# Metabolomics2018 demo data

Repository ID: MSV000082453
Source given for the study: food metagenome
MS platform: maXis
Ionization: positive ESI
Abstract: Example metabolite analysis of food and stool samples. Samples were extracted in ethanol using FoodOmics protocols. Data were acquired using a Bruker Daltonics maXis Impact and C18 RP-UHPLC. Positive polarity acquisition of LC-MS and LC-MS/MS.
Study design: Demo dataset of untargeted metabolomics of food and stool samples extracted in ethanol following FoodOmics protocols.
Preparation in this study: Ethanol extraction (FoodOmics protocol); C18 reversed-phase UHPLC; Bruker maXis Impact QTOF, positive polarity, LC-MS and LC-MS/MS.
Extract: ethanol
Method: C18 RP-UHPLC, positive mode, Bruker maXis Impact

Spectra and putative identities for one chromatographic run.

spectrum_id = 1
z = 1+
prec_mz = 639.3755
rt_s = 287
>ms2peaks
126.0924	12
180.1021	12
289.1542	19
301.1547	89 [C17H21N2O3+]
302.1571	20
303.1685	12
329.1502	57 [C18H21N2O4+]
330.1535	14
343.1663	127 [C19H23N2O4+]
344.1732	292 [C19H24N2O4+•]
345.1766	58
450.2381	13
466.2347	40 [C26H32N3O5+]
467.2384	46
468.2500	1000 [C26H34N3O5+]
469.2534	326
470.2548	62
514.2947	11
591.3160	16
593.3337	789 [C33H45N4O6+ (C2H6O lost)]
594.3367	308
595.3394	58
639.3735	26 [C35H51N4O7+ (precursor)]
Annotation: C35H51N4O7+; most likely C35H50N4O7 as [M+H]+. No structure assigned. Class: Tetrapyrroles and derivatives.

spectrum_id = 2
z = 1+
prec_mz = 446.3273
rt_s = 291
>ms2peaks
107.0852	39
128.0734	67
147.1158	58
156.1023	624 [C8H14NO2+]
157.1028	79
159.1177	41 [C12H15+]
161.1327	411 [C12H17+]
162.1342	46
163.1137	49
180.1018	51 [C10H14NO2+]
255.2117	410 [C19H27+]
256.2146	39
273.1585	41
273.2215	954 [C19H29O+]
274.2271	173
400.3227	82 [C26H42NO2+ (CH2O2 lost)]
410.3029	47
428.3160	1000 [C27H42NO3+ (H2O lost)]
429.3239	297 [C27H43NO3+•]
430.3258	278
431.3371	77
446.3251	151 [C27H44NO4+ (precursor)]
Annotation: Ion formula C27H44NO4+; adduct and structure open.

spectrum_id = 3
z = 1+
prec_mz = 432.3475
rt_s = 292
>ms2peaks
84.0816	19
107.0865	24
112.0760	18
121.1024	13
131.0853	11
135.1163	21
140.1071	18
145.0999	20
147.1182	48
149.0960	53 [C10H13O+]
149.1331	15
159.1175	26
161.1332	243 [C12H17+]
162.1371	31
163.1130	32
173.1315	10
255.2116	196 [C19H27+]
256.2154	26
273.2213	584 [C19H29O+]
274.2242	109
357.2819	21
385.3118	47 [C26H41O2+ (CH5NO lost)]
386.3160	14
396.3350	10
397.3061	16
412.3225	56
413.3236	29
414.3368	1000 [C27H44NO2+ (H2O lost)]
415.3397	344
416.3409	52
430.3333	33
432.3474	135 [C27H46NO3+ (precursor)]
Annotation: C27H46NO3+; most likely C27H45NO3 as [M+H]+. No structure assigned. Class: Steroids and steroid derivatives.
Structure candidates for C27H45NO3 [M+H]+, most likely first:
- CC1CNC2(OC3CC4C5CCC6CC(O)CCC6(C)C5CCC4(C)C3C2C)C(O)C1: 9%
- CC1CNC2C(C)C3C(CC4C5CCC6CC(O)CCC6(C)C5CCC43C)OC2(O)C1: 4%
- CC1CNC2(CC1O)OC1CC3C4CCC5CC(O)CCC5(C)C4CCC3(C)C1C2C: 4%
- something else: 83%

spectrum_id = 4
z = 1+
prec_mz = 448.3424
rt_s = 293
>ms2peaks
100.0764	14
128.0706	35
147.1175	20
156.1013	47 [C8H14NO2+]
158.1178	11
161.1318	53 [C12H17+]
162.1390	11
255.2111	101 [C19H27+]
256.2134	17
273.2216	191 [C19H29O+]
274.2249	47
383.2964	16
412.3220	20
428.3172	54
430.3322	1000 [C27H44NO3+ (H2O lost)]
431.3353	298
432.3386	42
448.3444	73 [C27H46NO4+ (precursor)]
Annotation: Ion formula C27H46NO4+; adduct and structure open.

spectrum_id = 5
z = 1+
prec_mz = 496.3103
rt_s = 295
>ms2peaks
114.0906	26
126.1277	34
145.1041	26
147.1148	38
159.1195	24
161.1333	215 [C12H17+]
180.1006	32
213.1614	21
255.2105	188 [C19H27+]
256.2079	22
273.2227	36
333.1407	24
353.1769	217
354.1859	54
380.3315	154
381.3317	71
398.2550	26
398.3413	1000 [C27H44NO+ (H2O4S lost)]
399.3441	299
400.3490	73
416.3077	31
416.3548	435
417.3591	116
418.3675	35
496.3091	924 [C27H46NO5S+ (precursor)]
Annotation: C27H46NO5S+; most likely C27H45NO5S as [M+H]+. No structure assigned.
Structure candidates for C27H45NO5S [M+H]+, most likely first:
- CC1CCC2(NC1)OC1CC3C4CCC5CC(OS(=O)(=O)O)CCC5(C)C4CCC3(C)C1C2C (in silico): 19%
- something else: 81%

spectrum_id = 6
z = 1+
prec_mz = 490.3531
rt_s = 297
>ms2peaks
107.0858	21
123.0799	43 [C8H11O+]
133.1023	17
135.0803	355 [C9H11O+]
136.0842	31
145.1004	20
147.0804	110 [C10H11O+]
147.1171	41 [C11H15+]
149.0961	158 [C10H13O+]
149.1326	17
159.1167	33
161.0969	30
161.1326	224 [C12H17+]
162.1360	31
173.1313	19
215.1804	26
255.2108	231 [C19H27+]
256.2157	58
271.2057	38
273.2216	1000 [C19H29O+]
274.2254	229
275.2303	23
365.2857	20
383.2945	112 [C26H39O2+]
384.2993	36
395.2943	85 [C27H39O2+ (C2H9NO3 lost)]
396.2984	38
401.3040	19
412.3211	389 [C27H42NO2+ (C2H6O3 lost)]
413.3231	139
414.3336	20
443.3164	313 [C28H43O4+ (CH5NO lost)]
444.3210	125
445.3234	18
454.3374	18
472.3435	51 [C29H46NO4+ (H2O lost)]
Annotation: C29H48NO5+; most likely C29H47NO5 as [M+H]+. No structure assigned.
Structure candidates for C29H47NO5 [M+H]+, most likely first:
- CC(=O)OC1CC(CO)CNC12OC1CC3C4CCC5CC(O)CCC5(C)C4CCC3(C)C1C2C (in silico): 10%
- something else: 90%

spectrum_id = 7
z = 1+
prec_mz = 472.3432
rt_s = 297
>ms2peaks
95.0848	30
109.0998	27
117.0719	29
121.1010	36
123.0818	42
133.1028	59
135.0808	368 [C9H11O+]
135.1174	44 [C10H15+]
136.0826	30
141.0521	28
145.1013	26
147.0811	128 [C10H11O+]
147.1178	120 [C11H15+]
149.0971	208 [C10H13O+]
159.1178	76 [C12H15+]
161.0933	43
161.1327	380 [C12H17+]
162.1355	65
163.1149	34
164.1052	49
173.1323	39
215.1788	31
253.1925	33
255.2120	334 [C19H27+]
256.2172	78
271.2024	41
273.2214	1000 [C19H29O+]
274.2239	192
383.2946	118 [C26H39O2+ (C3H7NO2 lost)]
395.2947	121 [C27H39O2+ (C2H7NO2 lost)]
412.3225	409 [C27H42NO2+ (C2H4O2 lost)]
413.3282	87
443.3177	187 [C28H43O4+ (CH3N lost)]
444.3200	76
445.3207	29
458.3735	37
Annotation: Ion formula C29H46NO4+; adduct and structure open.

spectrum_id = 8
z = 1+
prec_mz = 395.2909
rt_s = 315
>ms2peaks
131.0865	511 [C10H11+]
147.0812	585 [C10H11O+]
175.0775	750
175.1118	432 [C12H15O+]
245.1874	460 [C12H25N2O3+]
255.1726	545
330.2432	1000 [C21H32NO2+ (CH7NO2 lost)]
359.2700	761 [C22H35N2O2+ (2 H2O lost)]
377.2745	915
Annotation: Ion formula C22H39N2O4+; adduct and structure open.

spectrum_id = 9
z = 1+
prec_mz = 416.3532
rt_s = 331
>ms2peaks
95.0868	8
107.0859	10 [C8H11+]
114.0916	23 [C6H12NO+]
121.1022	6
125.1129	5
126.1264	11
127.1142	5
131.0869	5
133.1000	9
135.1142	6
145.1051	9
147.1172	29 [C11H15+]
149.1329	11
159.1190	19
161.1332	170 [C12H17+]
162.1348	13
163.1113	8
173.1349	7
184.1138	6
199.1506	7
213.1642	9
230.1153	6
255.2117	117 [C19H27+]
256.2145	24
273.2213	165 [C19H29O+]
274.2260	30
295.1416	7
398.3433	139 [C27H44NO+ (H2O lost)]
399.3474	39
400.3443	7
416.3533	1000 [C27H46NO2+ (precursor)]
Annotation: C27H45NO2, [M+H]+: Tomatidine or an isomer (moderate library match). C1(C)CCC2(NC1)OC1CC3C4CCC5CC(O)CCC5(C)C4CCC3(C)C1C2C

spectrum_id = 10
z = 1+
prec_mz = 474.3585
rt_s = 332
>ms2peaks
95.0860	51 [C7H11+]
131.0862	117 [C10H11+]
147.1164	65 [C11H15+]
149.0964	292 [C10H13O+]
161.1332	202 [C12H17+]
162.1326	53
163.1126	99 [C11H15O+]
173.1316	81
255.2107	242 [C19H27+]
256.2112	64
273.2227	791 [C19H29O+]
274.2271	149
353.2075	59
357.2825	76
385.3155	281
386.3139	110
396.3281	120 [C27H42NO+ (C2H6O3 lost)]
397.3361	61
414.3378	1000 [C27H44NO2+ (C2H4O2 lost)]
415.3463	259 [C27H45NO2+•]
456.3552	106
474.3580	354 [C29H48NO4+ (precursor)]
Annotation: Ion formula C29H48NO4+; adduct and structure open. Class: Steroids and steroid derivatives.

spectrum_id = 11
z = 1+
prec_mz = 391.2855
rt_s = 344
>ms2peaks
105.0702	85 [C8H9+]
107.0862	104 [C8H11+]
119.0855	59 [C9H11+]
131.0856	71 [C10H11+]
133.1021	187 [C10H13+]
135.1147	61
145.1028	168
147.1155	149
149.1338	57
159.1172	206 [C12H15+]
161.1332	117 [C12H17+]
173.1330	54 [C13H17+]
175.1148	49
175.1493	78 [C13H19+]
185.1316	51
187.1480	52 [C14H19+]
193.1258	78
199.1485	100 [C15H19+]
201.1637	61 [C15H21+]
207.1361	74
213.1639	259 [C16H21+]
214.1667	57
215.1794	95 [C16H23+]
227.1783	58
241.1961	68 [C18H25+]
245.1537	74 [C16H21O2+]
247.1704	95 [C16H23O2+]
259.1707	74 [C17H23O2+]
261.1834	80
273.1833	53
319.2398	59
337.2549	109
355.2637	1000 [C24H35O2+ (2 H2O lost)]
356.2663	229
357.2716	49
373.2792	49
Annotation: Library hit: cholic acid; C24H40O5; [M+H-H2O]+; CC(CCC(=O)O)C1CCC2C3C(O)CC4CC(O)CCC4(C)C3CC(O)C12C. The spectrum does not separate it from 1beta,3alpha,7alpha-Trihydroxy-5beta-cholan-24-oic Acid (CC(CCC(=O)O)C1CCC2C3C(O)CC4CC(O)CC(O)C4(C)C3CCC12C).

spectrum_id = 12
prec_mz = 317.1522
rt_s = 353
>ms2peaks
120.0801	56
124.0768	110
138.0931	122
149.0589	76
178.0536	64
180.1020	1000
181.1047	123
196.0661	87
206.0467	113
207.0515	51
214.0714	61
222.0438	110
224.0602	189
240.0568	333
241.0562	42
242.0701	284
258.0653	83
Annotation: Unknown.
